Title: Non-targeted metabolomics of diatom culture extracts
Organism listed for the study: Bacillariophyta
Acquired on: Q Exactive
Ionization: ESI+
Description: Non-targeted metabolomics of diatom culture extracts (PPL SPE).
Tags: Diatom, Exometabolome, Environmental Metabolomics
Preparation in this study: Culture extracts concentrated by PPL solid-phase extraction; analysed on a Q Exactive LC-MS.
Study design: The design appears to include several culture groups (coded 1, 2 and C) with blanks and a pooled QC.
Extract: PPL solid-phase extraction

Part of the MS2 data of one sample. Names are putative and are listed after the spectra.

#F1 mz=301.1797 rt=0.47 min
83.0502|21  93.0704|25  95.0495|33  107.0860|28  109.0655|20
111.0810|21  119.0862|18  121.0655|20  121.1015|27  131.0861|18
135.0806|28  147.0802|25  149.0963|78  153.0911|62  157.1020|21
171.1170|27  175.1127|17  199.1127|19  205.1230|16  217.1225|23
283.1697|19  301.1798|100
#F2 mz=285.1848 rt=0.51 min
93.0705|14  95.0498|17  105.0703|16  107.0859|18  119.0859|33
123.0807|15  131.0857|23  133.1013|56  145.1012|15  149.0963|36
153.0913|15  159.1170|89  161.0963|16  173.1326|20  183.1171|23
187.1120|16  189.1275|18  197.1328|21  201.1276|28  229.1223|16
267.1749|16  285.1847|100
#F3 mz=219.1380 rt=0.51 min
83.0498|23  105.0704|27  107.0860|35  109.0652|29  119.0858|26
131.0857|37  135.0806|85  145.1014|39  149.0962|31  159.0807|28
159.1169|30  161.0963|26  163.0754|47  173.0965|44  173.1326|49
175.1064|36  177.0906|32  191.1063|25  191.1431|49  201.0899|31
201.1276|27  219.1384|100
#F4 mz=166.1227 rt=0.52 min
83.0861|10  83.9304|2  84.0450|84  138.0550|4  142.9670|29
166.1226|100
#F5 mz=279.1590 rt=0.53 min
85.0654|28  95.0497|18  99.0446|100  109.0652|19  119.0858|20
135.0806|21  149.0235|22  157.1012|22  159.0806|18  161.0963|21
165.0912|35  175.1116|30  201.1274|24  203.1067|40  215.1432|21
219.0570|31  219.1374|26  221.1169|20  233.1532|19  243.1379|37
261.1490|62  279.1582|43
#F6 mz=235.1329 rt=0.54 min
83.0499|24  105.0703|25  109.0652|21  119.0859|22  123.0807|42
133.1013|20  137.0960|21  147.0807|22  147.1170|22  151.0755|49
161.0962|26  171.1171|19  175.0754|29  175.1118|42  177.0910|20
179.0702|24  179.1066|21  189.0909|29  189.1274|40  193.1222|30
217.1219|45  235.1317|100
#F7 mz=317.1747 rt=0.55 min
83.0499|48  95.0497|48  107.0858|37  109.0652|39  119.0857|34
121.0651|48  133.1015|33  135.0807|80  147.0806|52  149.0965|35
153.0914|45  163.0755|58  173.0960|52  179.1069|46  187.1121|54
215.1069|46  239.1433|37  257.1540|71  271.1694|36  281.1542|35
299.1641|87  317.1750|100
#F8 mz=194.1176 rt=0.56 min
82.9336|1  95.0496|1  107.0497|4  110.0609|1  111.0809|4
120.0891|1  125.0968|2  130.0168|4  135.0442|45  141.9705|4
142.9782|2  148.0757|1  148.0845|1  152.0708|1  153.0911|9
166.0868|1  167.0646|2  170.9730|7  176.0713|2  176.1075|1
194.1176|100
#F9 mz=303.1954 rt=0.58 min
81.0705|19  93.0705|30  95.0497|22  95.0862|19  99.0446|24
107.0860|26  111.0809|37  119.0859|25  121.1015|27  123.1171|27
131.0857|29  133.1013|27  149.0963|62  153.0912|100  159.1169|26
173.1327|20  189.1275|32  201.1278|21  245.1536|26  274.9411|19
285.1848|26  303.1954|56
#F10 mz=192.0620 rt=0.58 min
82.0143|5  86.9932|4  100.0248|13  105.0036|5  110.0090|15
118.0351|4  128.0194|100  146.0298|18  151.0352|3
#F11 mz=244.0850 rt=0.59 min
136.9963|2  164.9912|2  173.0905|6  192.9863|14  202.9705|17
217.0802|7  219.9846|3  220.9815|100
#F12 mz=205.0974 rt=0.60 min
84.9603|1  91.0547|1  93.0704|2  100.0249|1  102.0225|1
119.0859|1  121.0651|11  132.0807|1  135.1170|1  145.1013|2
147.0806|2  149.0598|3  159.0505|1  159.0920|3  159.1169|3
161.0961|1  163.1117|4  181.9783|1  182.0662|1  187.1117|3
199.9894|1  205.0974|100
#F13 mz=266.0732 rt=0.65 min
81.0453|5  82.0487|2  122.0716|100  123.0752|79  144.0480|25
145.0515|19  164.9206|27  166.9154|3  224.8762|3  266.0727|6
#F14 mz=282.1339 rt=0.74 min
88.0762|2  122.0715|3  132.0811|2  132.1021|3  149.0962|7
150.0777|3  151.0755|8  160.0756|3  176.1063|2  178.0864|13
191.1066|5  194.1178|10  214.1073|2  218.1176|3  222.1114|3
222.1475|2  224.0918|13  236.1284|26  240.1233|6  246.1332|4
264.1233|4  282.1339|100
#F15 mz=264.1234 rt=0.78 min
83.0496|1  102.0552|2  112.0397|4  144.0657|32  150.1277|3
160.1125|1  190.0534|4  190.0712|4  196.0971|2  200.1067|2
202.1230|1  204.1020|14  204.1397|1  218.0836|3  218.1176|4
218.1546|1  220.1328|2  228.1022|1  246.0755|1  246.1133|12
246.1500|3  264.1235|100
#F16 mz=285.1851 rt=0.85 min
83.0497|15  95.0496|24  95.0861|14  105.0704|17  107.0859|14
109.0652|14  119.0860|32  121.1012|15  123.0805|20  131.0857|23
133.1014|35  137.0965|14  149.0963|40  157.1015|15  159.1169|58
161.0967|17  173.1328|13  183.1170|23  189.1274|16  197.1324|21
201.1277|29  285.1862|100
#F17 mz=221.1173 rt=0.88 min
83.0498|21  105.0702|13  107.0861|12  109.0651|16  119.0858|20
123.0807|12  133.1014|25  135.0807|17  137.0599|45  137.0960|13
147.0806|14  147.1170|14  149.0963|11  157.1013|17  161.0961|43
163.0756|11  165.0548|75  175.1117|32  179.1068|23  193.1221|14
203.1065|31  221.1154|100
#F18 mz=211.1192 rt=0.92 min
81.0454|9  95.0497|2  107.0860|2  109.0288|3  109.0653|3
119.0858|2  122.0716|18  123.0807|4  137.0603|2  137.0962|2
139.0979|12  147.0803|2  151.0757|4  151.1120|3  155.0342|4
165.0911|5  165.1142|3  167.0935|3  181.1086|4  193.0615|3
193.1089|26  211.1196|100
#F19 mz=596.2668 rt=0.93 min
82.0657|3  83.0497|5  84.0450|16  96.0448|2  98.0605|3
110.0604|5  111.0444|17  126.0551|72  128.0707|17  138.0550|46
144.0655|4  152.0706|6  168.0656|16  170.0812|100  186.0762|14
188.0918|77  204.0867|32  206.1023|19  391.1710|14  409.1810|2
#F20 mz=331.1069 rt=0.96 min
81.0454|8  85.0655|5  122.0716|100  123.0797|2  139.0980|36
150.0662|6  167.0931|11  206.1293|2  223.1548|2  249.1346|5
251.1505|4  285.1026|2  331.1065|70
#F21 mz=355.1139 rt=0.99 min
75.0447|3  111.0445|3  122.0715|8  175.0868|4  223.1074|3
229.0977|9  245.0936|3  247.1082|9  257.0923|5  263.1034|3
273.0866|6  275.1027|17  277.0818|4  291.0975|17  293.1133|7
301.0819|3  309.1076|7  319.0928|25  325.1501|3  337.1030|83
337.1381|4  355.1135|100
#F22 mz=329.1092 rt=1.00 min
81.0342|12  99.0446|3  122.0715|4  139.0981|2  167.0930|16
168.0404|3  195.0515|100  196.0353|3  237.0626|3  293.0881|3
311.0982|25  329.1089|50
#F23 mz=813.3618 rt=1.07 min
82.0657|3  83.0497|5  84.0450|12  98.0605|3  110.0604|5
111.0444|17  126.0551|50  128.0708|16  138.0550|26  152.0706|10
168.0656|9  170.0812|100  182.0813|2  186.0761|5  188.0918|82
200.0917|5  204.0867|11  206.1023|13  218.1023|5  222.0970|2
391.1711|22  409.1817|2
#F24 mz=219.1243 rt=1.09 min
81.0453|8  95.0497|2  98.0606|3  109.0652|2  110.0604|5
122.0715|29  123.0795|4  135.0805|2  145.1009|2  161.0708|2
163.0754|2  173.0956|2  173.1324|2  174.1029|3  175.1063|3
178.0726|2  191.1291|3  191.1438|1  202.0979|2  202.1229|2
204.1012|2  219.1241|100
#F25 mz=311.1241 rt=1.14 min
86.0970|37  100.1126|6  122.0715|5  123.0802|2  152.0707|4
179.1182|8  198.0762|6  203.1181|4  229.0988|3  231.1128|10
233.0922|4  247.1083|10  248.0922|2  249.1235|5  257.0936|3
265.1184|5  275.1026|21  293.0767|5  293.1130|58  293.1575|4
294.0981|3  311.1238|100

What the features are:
F1 (301.1797): Ion formula C19H25O3+; adduct and structure open.
Assigned peaks: 83.0502 = C5H7O+; 93.0704 = C7H9+; 95.0495 = C6H7O+; 107.0860 = C8H11+; 109.0655 = C7H9O+; 111.0810 = C7H11O+; 119.0862 = C9H11+; 121.0655 = C8H9O+; 131.0861 = C10H11+; 147.0802 = C10H11O+; 153.0911 = C9H13O2+; 157.1020 = C12H13+; 171.1170 = C13H15+; 175.1127 = C12H15O+; 199.1127 = C14H15O+; 205.1230 = C13H17O2+; 217.1225 = C14H17O2+; 283.1697 = C19H23O2+; 301.1798 = C19H25O3+ precursor
F2 (285.1848): Ion formula C19H25O2+; adduct and structure open.
Assigned peaks: 93.0705 = C7H9+; 95.0498 = C6H7O+; 105.0703 = C8H9+; 107.0859 = C8H11+; 119.0859 = C9H11+; 131.0857 = C10H11+; 153.0913 = C9H13O2+; 159.1170 = C12H15+; 161.0963 = C11H13O+; 173.1326 = C13H17+; 183.1171 = C14H15+; 187.1120 = C13H15O+; 189.1275 = C13H17O+; 197.1328 = C15H17+; 201.1276 = C14H17O+; 229.1223 = C15H17O2+; 267.1749 = C19H23O+; 285.1847 = C19H25O2+ precursor
F3 (219.1380): Ion formula C14H19O2+; adduct and structure open. Confidence 0.99.
Assigned peaks: 83.0498 = C5H7O+; 105.0704 = C8H9+; 107.0860 = C8H11+; 109.0652 = C7H9O+; 119.0858 = C9H11+; 131.0857 = C10H11+; 159.0807 = C11H11O+; 159.1169 = C12H15+; 161.0963 = C11H13O+; 163.0754 = C10H11O2+; 173.0965 = C12H13O+; 173.1326 = C13H17+; 177.0906 = C11H13O2+; 191.1063 = C12H15O2+; 191.1431 = C13H19O+; 201.1276 = C14H17O+; 219.1384 = C14H19O2+ precursor
F4 (166.1227): Ion formula C10H16NO+; adduct and structure open.
Assigned peaks: 83.0861 = C6H11+; 84.0450 = C4H6NO+; 166.1226 = C10H16NO+ precursor
F5 (279.1590): Ion formula C16H23O4+; adduct and structure open.
Assigned peaks: 85.0654 = C5H9O+; 95.0497 = C6H7O+; 99.0446 = C5H7O2+; 109.0652 = C7H9O+; 119.0858 = C9H11+; 149.0235 = C8H5O3+; 157.1012 = C12H13+; 159.0806 = C11H11O+; 161.0963 = C11H13O+; 165.0912 = C10H13O2+; 175.1116 = C12H15O+; 201.1274 = C14H17O+; 203.1067 = C13H15O2+; 215.1432 = C15H19O+; 219.1374 = C14H19O2+; 221.1169 = C13H17O3+; 233.1532 = C15H21O2+; 243.1379 = C16H19O2+; 261.1490 = C16H21O3+; 279.1582 = C16H23O4+ precursor
F6 (235.1329): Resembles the [M+H-2H2O]+ spectrum of artemisinin (CC1CCC2C(C)C(=O)OC3OC4(C)CCC1C32OO4, m/z 247.1329); the precursor differs by -C. 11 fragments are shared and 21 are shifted. That gives C14H19O3+. Treat the relationship as a lead only.
Assigned peaks: 83.0499 = C5H7O+; 105.0703 = C8H9+; 109.0652 = C7H9O+; 119.0859 = C9H11+; 137.0960 = C9H13O+; 147.0807 = C10H11O+; 147.1170 = C11H15+; 151.0755 = C9H11O2+; 161.0962 = C11H13O+; 171.1171 = C13H15+; 175.1118 = C12H15O+; 177.0910 = C11H13O2+; 179.1066 = C11H15O2+; 189.0909 = C12H13O2+; 189.1274 = C13H17O+; 193.1222 = C12H17O2+; 217.1219 = C14H17O2+; 235.1317 = C14H19O3+ precursor
F7 (317.1747): Ion C19H25O4+, likely [M+H]+ of C19H24O4; structure open. Confidence 0.83.
Assigned peaks: 83.0499 = C5H7O+; 95.0497 = C6H7O+; 107.0858 = C8H11+; 109.0652 = C7H9O+; 119.0857 = C9H11+; 121.0651 = C8H9O+; 147.0806 = C10H11O+; 153.0914 = C9H13O2+; 163.0755 = C10H11O2+; 173.0960 = C12H13O+; 179.1069 = C11H15O2+; 187.1121 = C13H15O+; 215.1069 = C14H15O2+; 239.1433 = C17H19O+; 257.1540 = C17H21O2+; 271.1694 = C18H23O2+; 281.1542 = C19H21O2+; 299.1641 = C19H23O3+; 317.1750 = C19H25O4+ precursor
F8 (194.1176): Ion formula C11H16NO2+; adduct and structure open. Confidence 0.99.
Assigned peaks: 107.0497 = C7H7O+; 111.0809 = C7H11O+; 125.0968 = C8H13O+; 135.0442 = C8H7O2+; 153.0911 = C9H13O2+; 194.1176 = C11H16NO2+ precursor
F9 (303.1954): Ion formula C19H27O3+; adduct and structure open. Confidence 1.00.
Assigned peaks: 81.0705 = C6H9+; 93.0705 = C7H9+; 95.0497 = C6H7O+; 95.0862 = C7H11+; 99.0446 = C5H7O2+; 107.0860 = C8H11+; 111.0809 = C7H11O+; 119.0859 = C9H11+; 123.1171 = C9H15+; 131.0857 = C10H11+; 153.0912 = C9H13O2+; 159.1169 = C12H15+; 173.1327 = C13H17+; 189.1275 = C13H17O+; 201.1278 = C14H17O+; 245.1536 = C16H21O2+; 285.1848 = C19H25O2+; 303.1954 = C19H27O3+ precursor
F10 (192.0620): Not annotated.
F11 (244.0850): Not annotated.
F12 (205.0974): Ion formula C11H13N2O2+; adduct and structure open.
Assigned peaks: 91.0547 = C7H7+; 93.0704 = C7H9+; 119.0859 = C9H11+; 121.0651 = C8H9O+; 132.0807 = C9H10N+; 147.0806 = C10H11O+; 149.0598 = C9H9O2+; 159.0920 = C10H11N2+; 205.0974 = C11H13N2O2+ precursor
F13 (266.0732): Not annotated.
F14 (282.1339): Ion C14H20NO5+, likely [M+H]+ of C14H19NO5; structure open. Likely class: Carboxylic acids and derivatives. Confidence 0.93.
Ranked candidates for C14H19NO5 [M+H]+: CC(=O)C=CC=C(C)C1CNC(C(=O)O)C1CC(=O)O (in silico) (0.22); not listed (0.78)
Assigned peaks: 88.0762 = C4H10NO+; 132.0811 = C9H10N+; 132.1021 = C6H14NO2+; 151.0755 = C9H11O2+; 160.0756 = C10H10NO+; 176.1063 = C11H14NO+; 178.0864 = C10H12NO2+; 191.1066 = C12H15O2+; 194.1178 = C11H16NO2+; 214.1073 = C10H16NO4+; 218.1176 = C13H16NO2+; 224.0918 = C11H14NO4+; 236.1284 = C13H18NO3+; 240.1233 = C12H18NO4+; 264.1233 = C14H18NO4+; 282.1339 = C14H20NO5+ precursor
F15 (264.1234): Ion formula probably C14H18NO4+. Confidence 0.84.
Assigned peaks: 102.0552 = C4H8NO2+; 112.0397 = C5H6NO2+; 144.0657 = C6H10NO3+; 150.1277 = C10H16N+; 160.1125 = C11H14N+; 196.0971 = C10H14NO3+; 200.1067 = C13H14NO+; 202.1230 = C13H16NO+; 204.1020 = C12H14NO2+; 218.1176 = C13H16NO2+; 220.1328 = C13H18NO2+; 228.1022 = C14H14NO2+; 246.1133 = C14H16NO3+; 264.1235 = C14H18NO4+ precursor
F16 (285.1851): Ion formula C19H25O2+; adduct and structure open.
Assigned peaks: 83.0497 = C5H7O+; 95.0496 = C6H7O+; 95.0861 = C7H11+; 105.0704 = C8H9+; 107.0859 = C8H11+; 109.0652 = C7H9O+; 119.0860 = C9H11+; 131.0857 = C10H11+; 137.0965 = C9H13O+; 157.1015 = C12H13+; 159.1169 = C12H15+; 161.0967 = C11H13O+; 173.1328 = C13H17+; 183.1170 = C14H15+; 189.1274 = C13H17O+; 197.1324 = C15H17+; 201.1277 = C14H17O+; 285.1862 = C19H25O2+ precursor
F17 (221.1173): No annotation.
F18 (211.1192): Ion C9H15N4O2+, likely [M+H]+ of C9H14N4O2; structure open. Likely class: Diazines. Confidence 0.90.
Assigned peaks: 81.0454 = C4H5N2+; 95.0497 = C6H7O+; 109.0288 = C6H5O2+; 109.0653 = C7H9O+; 122.0716 = C6H8N3+; 139.0979 = C6H11N4+; 165.1142 = C8H13N4+; 167.0935 = C7H11N4O+; 181.1086 = C8H13N4O+; 193.1089 = C9H13N4O+; 211.1196 = C9H15N4O2+ precursor
F19 (596.2668): Ion C24H42N3O14+, likely [M+H]+ of C24H41N3O14; structure open. Likely class: Organooxygen compounds.
Assigned peaks: 83.0497 = C5H7O+; 84.0450 = C4H6NO+; 110.0604 = C6H8NO+; 111.0444 = C6H7O2+; 126.0551 = C6H8NO2+; 128.0707 = C6H10NO2+; 138.0550 = C7H8NO2+; 152.0706 = C8H10NO2+; 168.0656 = C8H10NO3+; 170.0812 = C8H12NO3+; 186.0762 = C8H12NO4+; 188.0918 = C8H14NO4+; 204.0867 = C8H14NO5+; 206.1023 = C8H16NO5+; 391.1710 = C16H27N2O9+
F20 (331.1069): Ion C12H19N4O5S+, likely [M+H]+ of C12H18N4O5S; structure open.
Ranked candidates for C12H18N4O5S [M+H]+: CC(=C(CCO)S(=O)(=O)O)N(C=O)Cc1cnc(C)nc1N (0.34); not listed (0.66)
Assigned peaks: 81.0454 = C4H5N2+; 85.0655 = C5H9O+; 122.0716 = C6H8N3+; 139.0980 = C6H11N4+; 150.0662 = C7H8N3O+; 167.0931 = C7H11N4O+; 249.1346 = C12H17N4O2+; 331.1065 = C12H19N4O5S+ precursor
F21 (355.1139): Ion C15H19N2O8+, likely [M+H]+ of C15H18N2O8; structure open.
Ranked candidates for C15H18N2O8 [M+H]+: O=C(O)CCCC(NC=CC1=CC(C(=O)O)=NC(C(=O)O)C1)C(=O)O (in silico) (0.08); Nc1c(CC(=O)O)c(N)c(CC(=O)O)c(CC(=O)O)c1CCC(=O)O (0.04); Nc1c(CCC(=O)O)c(CC(=O)O)c(N)c(CC(=O)O)c1CC(=O)O (0.03); not listed (0.85)
Assigned peaks: 111.0445 = C6H7O2+; 175.0868 = C10H11N2O+; 229.0977 = C13H13N2O2+; 247.1082 = C13H15N2O3+; 257.0923 = C14H13N2O3+; 263.1034 = C13H15N2O4+; 273.0866 = C14H13N2O4+; 275.1027 = C14H15N2O4+; 277.0818 = C13H13N2O5+; 291.0975 = C14H15N2O5+; 293.1133 = C14H17N2O5+; 309.1076 = C14H17N2O6+; 319.0928 = C15H15N2O6+; 337.1030 = C15H17N2O7+; 355.1135 = C15H19N2O8+ precursor
F22 (329.1092): Ion C12H17N4O7+, likely [M+H]+ of C12H16N4O7; structure open. Likely class: Pteridines and derivatives. Confidence 0.93.
Ranked candidates for C12H16N4O7 [M+H]+: Cc1nc2c(=O)[nH]c(=O)[nH]c2n(CC(O)C(O)C(O)CO)c1=O (0.46); not listed (0.54)
Assigned peaks: 81.0342 = C5H5O+; 122.0715 = C6H8N3+; 167.0930 = C7H11N4O+; 195.0515 = C7H7N4O3+; 311.0982 = C12H15N4O6+; 329.1089 = C12H17N4O7+ precursor
F23 (813.3618): Ion formula C33H57N4O19+; adduct and structure open. Confidence 0.91.
Assigned peaks: 83.0497 = C5H7O+; 84.0450 = C4H6NO+; 110.0604 = C6H8NO+; 111.0444 = C6H7O2+; 126.0551 = C6H8NO2+; 128.0708 = C6H10NO2+; 138.0550 = C7H8NO2+; 152.0706 = C8H10NO2+; 168.0656 = C8H10NO3+; 170.0812 = C8H12NO3+; 186.0761 = C8H12NO4+; 188.0918 = C8H14NO4+; 200.0917 = C9H14NO4+; 204.0867 = C8H14NO5+; 206.1023 = C8H16NO5+; 218.1023 = C9H16NO5+; 391.1711 = C16H27N2O9+
F24 (219.1243): Ion formula probably C11H15N4O+. Confidence 0.58.
Assigned peaks: 81.0453 = C4H5N2+; 95.0497 = C6H7O+; 98.0606 = C5H8NO+; 109.0652 = C7H9O+; 110.0604 = C6H8NO+; 122.0715 = C6H8N3+; 161.0708 = C9H9N2O+; 174.1029 = C10H12N3+; 191.1291 = C10H15N4+; 202.0979 = C11H12N3O+; 219.1241 = C11H15N4O+ precursor
F25 (311.1241): Ion C14H19N2O6+, likely [M+H]+ of C14H18N2O6; structure open.
Ranked candidates for C14H18N2O6 [M+H]+: O=C(O)CCCNC1=CC(=O)C(NCCCC(=O)O)=CC1=O (0.14); O=C(O)CCCCNC=CC1=CC(C(=O)O)=NC(C(=O)O)C1 (in silico) (0.06); not listed (0.80)
Assigned peaks: 86.0970 = C5H12N+; 100.1126 = C6H14N+; 152.0707 = C8H10NO2+; 179.1182 = C10H15N2O+; 198.0762 = C9H12NO4+; 203.1181 = C12H15N2O+; 231.1128 = C13H15N2O2+; 233.0922 = C12H13N2O3+; 247.1083 = C13H15N2O3+; 249.1235 = C13H17N2O3+; 265.1184 = C13H17N2O4+; 275.1026 = C14H15N2O4+; 293.1130 = C14H17N2O5+; 294.0981 = C14H16NO6+; 311.1238 = C14H19N2O6+ precursor
